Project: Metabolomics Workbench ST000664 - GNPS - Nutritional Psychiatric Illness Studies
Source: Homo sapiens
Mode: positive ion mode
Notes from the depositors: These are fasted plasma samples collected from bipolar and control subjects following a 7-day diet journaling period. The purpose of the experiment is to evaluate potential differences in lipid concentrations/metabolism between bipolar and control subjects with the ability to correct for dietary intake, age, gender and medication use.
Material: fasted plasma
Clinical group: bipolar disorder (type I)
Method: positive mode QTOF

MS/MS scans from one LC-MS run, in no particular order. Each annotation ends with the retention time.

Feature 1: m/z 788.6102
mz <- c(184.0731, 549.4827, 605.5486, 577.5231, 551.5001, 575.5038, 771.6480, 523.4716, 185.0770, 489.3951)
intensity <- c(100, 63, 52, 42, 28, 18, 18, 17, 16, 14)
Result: Lipid: PC 36:1 (C44H86NO8P, [M+H]+). Elutes at 9.7 min.
Assigned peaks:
  605.5486 C39H73O4+
  577.5231 C37H69O4+
  575.5038 C37H67O4+
  523.4716 C33H63O4+
  184.0731 C5H15NO4P+

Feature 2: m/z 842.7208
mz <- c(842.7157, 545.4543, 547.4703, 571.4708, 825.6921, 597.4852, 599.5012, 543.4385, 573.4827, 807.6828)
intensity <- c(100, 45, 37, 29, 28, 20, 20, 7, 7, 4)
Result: [M+NH4]+ of TG 50:5, C53H92O6 (rule-based lipid annotation). Elutes at 9.8 min.
Assigned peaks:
  842.7157 precursor
  825.6921 C53H93O6+ (NH3 lost)
  807.6828 C53H91O5+ (H2O + NH3 lost)
  599.5012 C39H67O4+
  597.4852 C39H65O4+
  571.4708 C37H63O4+
  547.4703 C35H63O4+
  545.4543 C35H61O4+
  543.4385 C35H59O4+

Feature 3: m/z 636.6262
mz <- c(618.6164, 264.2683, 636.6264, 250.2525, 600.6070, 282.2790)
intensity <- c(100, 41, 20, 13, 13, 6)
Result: Lipid: Cer 41:1;O2 (C41H81NO3, [M+H]+). Elutes at 8.8 min.
Assigned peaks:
  636.6264 precursor
  618.6164 C41H80NO2+ (H2O lost)
  600.6070 C41H78NO+ (2 H2O lost)
  282.2790 C18H36NO+
  264.2683 C18H34N+
  250.2525 C17H32N+

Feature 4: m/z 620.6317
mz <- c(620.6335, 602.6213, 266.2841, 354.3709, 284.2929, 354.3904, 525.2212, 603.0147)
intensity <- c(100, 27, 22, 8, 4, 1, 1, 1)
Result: Ion formula C41H82NO2+; adduct and structure open. Likely class: Sphingolipids. Confidence 1.00. Elutes at 8.9 min.
Possible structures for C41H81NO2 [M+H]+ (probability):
  CCCCCCCCCCCCCC=CC(O)C(C)NC(=O)CCCCCCCCCCCCCCCCCCCCCC (in silico), p=21%
  other, p=79%
Assigned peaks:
  620.6335 precursor
  602.6213 C41H80NO+ (H2O lost)
  266.2841 C18H36N+

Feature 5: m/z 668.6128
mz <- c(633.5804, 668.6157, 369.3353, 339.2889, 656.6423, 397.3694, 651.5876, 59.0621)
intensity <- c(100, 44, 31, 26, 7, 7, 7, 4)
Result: Lipid: DG 18:1_20:0 (C41H78O5, [M+NH4]+). Elutes at 9.0 min.
Assigned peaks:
  668.6157 precursor
  633.5804 C41H77O4+ (H2O + NH3 lost)
  397.3694 C25H49O3+
  369.3353 C23H45O3+
  339.2889 C21H39O3+

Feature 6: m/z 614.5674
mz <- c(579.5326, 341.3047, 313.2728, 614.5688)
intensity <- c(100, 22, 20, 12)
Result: DG 16:0_18:0, C37H72O5, [M+NH4]+; diacylglycerol by its class-specific fragments. Elutes at 8.5 min.
Assigned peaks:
  614.5688 precursor
  579.5326 C37H71O4+ (H2O + NH3 lost)
  341.3047 C21H41O3+
  313.2728 C19H37O3+

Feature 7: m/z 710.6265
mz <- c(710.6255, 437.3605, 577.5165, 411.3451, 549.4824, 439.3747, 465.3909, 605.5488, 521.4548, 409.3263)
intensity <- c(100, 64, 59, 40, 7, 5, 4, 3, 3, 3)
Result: Level 3: TG 40:1 | C43H80O6 | [M+NH4]+. Elutes at 9.3 min.
Assigned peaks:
  710.6255 precursor
  605.5488 C39H73O4+
  577.5165 C37H69O4+
  521.4548 C33H61O4+
  437.3605 C27H49O4+
  411.3451 C25H47O4+

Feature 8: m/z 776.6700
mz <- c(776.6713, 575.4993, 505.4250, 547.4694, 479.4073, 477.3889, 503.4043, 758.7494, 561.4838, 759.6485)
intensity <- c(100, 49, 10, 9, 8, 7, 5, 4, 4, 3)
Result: Lipid: TG 45:3 (C48H86O6, [M+NH4]+). Elutes at 9.6 min.
Assigned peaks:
  776.6713 precursor
  759.6485 C48H87O6+ (NH3 lost)
  547.4694 C35H63O4+
  505.4250 C32H57O4+
  479.4073 C30H55O4+

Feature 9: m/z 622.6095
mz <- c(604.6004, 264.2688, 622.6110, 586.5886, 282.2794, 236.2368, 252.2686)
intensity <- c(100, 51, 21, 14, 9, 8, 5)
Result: [M+H]+ of Cer 18:1;O2/22:0, C40H79NO3 (rule-based lipid annotation). Elutes at 8.5 min.
Assigned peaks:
  622.6110 precursor
  604.6004 C40H78NO2+ (H2O lost)
  282.2794 C18H36NO+
  264.2688 C18H34N+
  252.2686 C17H34N+
  236.2368 C16H30N+

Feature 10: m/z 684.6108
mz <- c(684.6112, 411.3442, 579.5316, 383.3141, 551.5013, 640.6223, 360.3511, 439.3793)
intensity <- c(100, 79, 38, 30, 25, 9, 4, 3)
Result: Lipid: TG 38:0 (C41H78O6, [M+NH4]+). Elutes at 9.3 min.
Assigned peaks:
  684.6112 precursor
  640.6223 C40H82NO4+ (CO2 lost)
  579.5316 C37H71O4+
  551.5013 C35H67O4+
  439.3793 C27H51O4+
  383.3141 C23H43O4+

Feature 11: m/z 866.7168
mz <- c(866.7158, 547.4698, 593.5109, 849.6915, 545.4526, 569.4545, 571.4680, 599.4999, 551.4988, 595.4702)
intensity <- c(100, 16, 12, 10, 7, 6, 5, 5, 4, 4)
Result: triacylglycerol; TG 52:7; C55H92O6; [M+NH4]+. Elutes at 9.7 min.
Assigned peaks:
  866.7158 precursor
  595.4702 C39H63O4+
  593.5109 C37H69O5+
  569.4545 C37H61O4+
  547.4698 C35H63O4+

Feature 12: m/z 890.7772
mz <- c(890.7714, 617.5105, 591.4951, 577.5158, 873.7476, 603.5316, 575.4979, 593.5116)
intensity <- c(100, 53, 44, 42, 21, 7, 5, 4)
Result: Level 4: C55H104NO7+. Elutes at 9.6 min.
Assigned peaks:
  890.7714 precursor
  617.5105 C39H69O5+
  603.5316 C39H71O4+
  593.5116 C37H69O5+
  591.4951 C37H67O5+
  577.5158 C37H69O4+

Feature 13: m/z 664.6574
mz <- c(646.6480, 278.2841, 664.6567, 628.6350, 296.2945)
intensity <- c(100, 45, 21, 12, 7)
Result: C43H86NO3+; most likely C43H85NO3 as [M+H]+. No structure assigned. Likely class: Sphingolipids. Confidence 0.99. Elutes at 9.1 min.
Assigned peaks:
  664.6567 precursor
  646.6480 C43H84NO2+ (H2O lost)
  296.2945 C19H38NO+
  278.2841 C19H36N+

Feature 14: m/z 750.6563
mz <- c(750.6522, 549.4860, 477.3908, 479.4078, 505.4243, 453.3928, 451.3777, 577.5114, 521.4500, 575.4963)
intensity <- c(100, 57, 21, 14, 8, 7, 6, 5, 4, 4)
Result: Lipid: TG 43:2 (C46H84O6, [M+NH4]+). Elutes at 9.5 min.
Assigned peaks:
  549.4860 C35H65O4+
  505.4243 C32H57O4+
  479.4078 C30H55O4+
  453.3928 C28H53O4+
  451.3777 C28H51O4+

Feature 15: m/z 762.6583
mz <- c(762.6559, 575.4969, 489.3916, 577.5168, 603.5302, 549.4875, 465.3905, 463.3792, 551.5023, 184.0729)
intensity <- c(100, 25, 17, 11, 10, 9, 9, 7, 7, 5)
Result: triacylglycerol; TG 44:3; C47H84O6; [M+NH4]+. Elutes at 9.5 min.
Assigned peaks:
  762.6559 precursor
  577.5168 C37H69O4+
  551.5023 C35H67O4+
  549.4875 C35H65O4+
  489.3916 C31H53O4+
  463.3792 C29H51O4+

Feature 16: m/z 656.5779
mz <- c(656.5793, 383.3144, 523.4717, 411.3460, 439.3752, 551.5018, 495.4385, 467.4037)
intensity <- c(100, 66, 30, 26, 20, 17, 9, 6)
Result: Lipid: TG 36:0 (C39H74O6, [M+NH4]+). Elutes at 8.8 min.
Assigned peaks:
  656.5793 precursor
  551.5018 C35H67O4+
  523.4717 C33H63O4+
  495.4385 C31H59O4+
  411.3460 C25H47O4+
  383.3144 C23H43O4+

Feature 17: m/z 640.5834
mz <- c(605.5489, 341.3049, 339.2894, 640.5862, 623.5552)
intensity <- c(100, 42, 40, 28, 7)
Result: DG 18:0_18:1, C39H74O5, [M+NH4]+; diacylglycerol by its class-specific fragments. Elutes at 8.5 min.
Assigned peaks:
  640.5862 precursor
  605.5489 C39H73O4+ (H2O + NH3 lost)
  341.3049 C21H41O3+
  339.2894 C21H39O3+

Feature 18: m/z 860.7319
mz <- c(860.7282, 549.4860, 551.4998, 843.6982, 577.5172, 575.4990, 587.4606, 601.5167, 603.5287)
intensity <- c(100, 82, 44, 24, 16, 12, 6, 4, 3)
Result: C53H98NO7+; most likely C53H94O7 as [M+NH4]+. No structure assigned. Confidence 0.98. Elutes at 9.8 min.
Assigned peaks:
  860.7282 precursor
  601.5167 C39H69O4+
  577.5172 C37H69O4+
  549.4860 C35H65O4+

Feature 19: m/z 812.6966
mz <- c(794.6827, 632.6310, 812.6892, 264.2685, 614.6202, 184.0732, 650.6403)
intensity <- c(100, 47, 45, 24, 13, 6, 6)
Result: C48H94NO8+; most likely C48H93NO8 as [M+H]+. No structure assigned. Likely class: Sphingolipids. Confidence 1.00. Elutes at 8.5 min.
Assigned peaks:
  812.6892 precursor
  794.6827 C48H92NO7+ (H2O lost)
  632.6310 C42H82NO2+
  614.6202 C42H80NO+
  264.2685 C18H34N+

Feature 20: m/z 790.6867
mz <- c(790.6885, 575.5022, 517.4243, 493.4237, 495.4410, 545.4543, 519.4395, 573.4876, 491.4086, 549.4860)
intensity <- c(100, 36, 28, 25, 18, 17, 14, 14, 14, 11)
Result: Lipid: TG 46:3 (C49H88O6, [M+NH4]+). Elutes at 9.7 min.
Assigned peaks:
  790.6885 precursor
  575.5022 C37H67O4+
  573.4876 C37H65O4+
  549.4860 C35H65O4+
  545.4543 C35H61O4+
  519.4395 C33H59O4+
  517.4243 C33H57O4+
  495.4410 C31H59O4+
  493.4237 C31H57O4+
  491.4086 C31H55O4+

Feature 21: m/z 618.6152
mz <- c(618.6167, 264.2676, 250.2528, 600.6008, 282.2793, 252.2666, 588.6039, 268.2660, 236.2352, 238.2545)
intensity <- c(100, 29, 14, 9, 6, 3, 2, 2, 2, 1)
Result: Ion formula C41H80NO2+; adduct and structure open. Confidence 1.00. Elutes at 8.8 min.
Assigned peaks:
  618.6167 precursor
  282.2793 C18H36NO+
  264.2676 C18H34N+
  250.2528 C17H32N+
  238.2545 C16H32N+

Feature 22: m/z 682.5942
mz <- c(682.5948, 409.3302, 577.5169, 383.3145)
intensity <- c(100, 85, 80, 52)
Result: [M+NH4]+ of TG 38:1, C41H76O6 (rule-based lipid annotation). Elutes at 8.9 min.
Assigned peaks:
  682.5948 precursor
  577.5169 C37H69O4+
  409.3302 C25H45O4+
  383.3145 C23H43O4+

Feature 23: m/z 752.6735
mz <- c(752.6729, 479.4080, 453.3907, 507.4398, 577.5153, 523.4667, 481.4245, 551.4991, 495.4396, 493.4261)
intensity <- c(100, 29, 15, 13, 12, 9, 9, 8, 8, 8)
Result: [M+NH4]+ of TG 43:1, C46H86O6 (rule-based lipid annotation). Only the total of carbons and double bonds is known. Elutes at 9.8 min.
Assigned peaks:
  752.6729 precursor
  507.4398 C32H59O4+
  495.4396 C31H59O4+
  493.4261 C31H57O4+
  481.4245 C30H57O4+
  479.4080 C30H55O4+

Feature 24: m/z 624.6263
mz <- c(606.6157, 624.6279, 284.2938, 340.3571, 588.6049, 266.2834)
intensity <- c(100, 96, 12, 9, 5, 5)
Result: Cer 40:0;O2, C40H81NO3, [M+H]+ (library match). Elutes at 8.7 min.
Assigned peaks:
  624.6279 precursor
  606.6157 C40H80NO2+ (H2O lost)
  588.6049 C40H78NO+ (2 H2O lost)
  340.3571 C22H46NO+
  284.2938 C18H38NO+
  266.2834 C18H36N+

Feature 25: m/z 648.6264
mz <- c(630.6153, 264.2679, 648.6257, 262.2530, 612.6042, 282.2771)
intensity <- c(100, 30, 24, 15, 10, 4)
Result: C42H82NO3+; most likely C42H81NO3 as [M+H]+. No structure assigned. Likely class: Sphingolipids. Confidence 0.98. Elutes at 8.6 min.
Assigned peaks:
  648.6257 precursor
  630.6153 C42H80NO2+ (H2O lost)
  264.2679 C18H34N+
  262.2530 C18H32N+

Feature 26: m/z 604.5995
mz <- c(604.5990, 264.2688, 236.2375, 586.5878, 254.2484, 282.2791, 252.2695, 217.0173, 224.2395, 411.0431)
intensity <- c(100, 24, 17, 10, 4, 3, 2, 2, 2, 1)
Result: Ion formula C40H78NO2+; adduct and structure open. Likely class: Sphingolipids. Confidence 0.99. Elutes at 8.6 min.
Assigned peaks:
  604.5990 precursor
  282.2791 C18H36NO+
  264.2688 C18H34N+
  254.2484 C16H32NO+
  252.2695 C17H34N+
  236.2375 C16H30N+

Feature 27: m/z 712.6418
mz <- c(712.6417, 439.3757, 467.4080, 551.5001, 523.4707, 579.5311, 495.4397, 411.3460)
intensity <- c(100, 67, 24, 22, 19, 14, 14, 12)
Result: Level 3: TG 40:0 | C43H82O6 | [M+NH4]+. Elutes at 9.6 min.
Assigned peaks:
  712.6417 precursor
  523.4707 C33H63O4+
  495.4397 C31H59O4+
  467.4080 C29H55O4+
  439.3757 C27H51O4+
  411.3460 C25H47O4+

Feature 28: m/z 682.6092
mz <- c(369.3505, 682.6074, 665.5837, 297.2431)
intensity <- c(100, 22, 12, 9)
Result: [M+NH4]+ of CE 18:2;O, C45H76O3. Confidence 0.99. Elutes at 9.7 min.
Assigned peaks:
  682.6074 precursor
  665.5837 C45H77O3+ (NH3 lost)
  369.3505 C27H45+
  297.2431 C18H33O3+
